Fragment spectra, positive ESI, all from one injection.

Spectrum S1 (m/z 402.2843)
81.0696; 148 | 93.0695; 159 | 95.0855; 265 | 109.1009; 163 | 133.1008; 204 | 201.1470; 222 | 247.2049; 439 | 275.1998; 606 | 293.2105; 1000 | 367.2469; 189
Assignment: C21H40NO6+; most likely C21H36O6 as [M+NH4]+. No structure assigned. Retention time: 10.6 min.
Peak assignments: 367.2469 C21H35O5+ (loss of H2O + NH3); 293.2105 C18H29O3+; 275.1998 C18H27O2+; 133.1008 C10H13+; 109.1009 C8H13+; 95.0855 C7H11+; 93.0695 C7H9+; 81.0696 C6H9+

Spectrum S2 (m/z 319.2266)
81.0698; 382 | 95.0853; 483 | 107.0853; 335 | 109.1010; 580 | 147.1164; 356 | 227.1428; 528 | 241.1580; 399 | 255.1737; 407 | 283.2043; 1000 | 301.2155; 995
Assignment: The ion is C20H31O3+. Retention time: 10.6 min.
Peak assignments: 301.2155 C20H29O2+ (loss of H2O); 283.2043 C20H27O+ (loss of 2 H2O); 255.1737 C18H23O+ (loss of C2H8O2); 241.1580 C17H21O+ (loss of C3H10O2); 147.1164 C11H15+; 109.1010 C8H13+; 107.0853 C8H11+; 95.0853 C7H11+; 81.0698 C6H9+

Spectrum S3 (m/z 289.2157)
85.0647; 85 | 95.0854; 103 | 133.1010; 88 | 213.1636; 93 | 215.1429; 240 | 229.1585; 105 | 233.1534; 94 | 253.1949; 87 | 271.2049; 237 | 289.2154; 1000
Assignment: The ion is C19H29O2+. Retention time: 10.6 min.
Peak assignments: 289.2154 C19H29O2+ precursor; 271.2049 C19H27O+ (loss of H2O); 253.1949 C19H25+ (loss of 2 H2O); 233.1534 C15H21O2+ (loss of C4H8); 229.1585 C16H21O+ (loss of C3H8O); 215.1429 C15H19O+ (loss of C4H10O); 213.1636 C16H21+ (loss of C3H8O2); 133.1010 C10H13+; 95.0854 C7H11+; 85.0647 C5H9O+

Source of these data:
The study covers: Bacteria, Fungi
Instrument: Q Exactive Plus
Method: reverse phase LC-MS/MS, Q Exactive Plus
Extract: 50% methanol soak
Material: wood shavings extract
Dataset: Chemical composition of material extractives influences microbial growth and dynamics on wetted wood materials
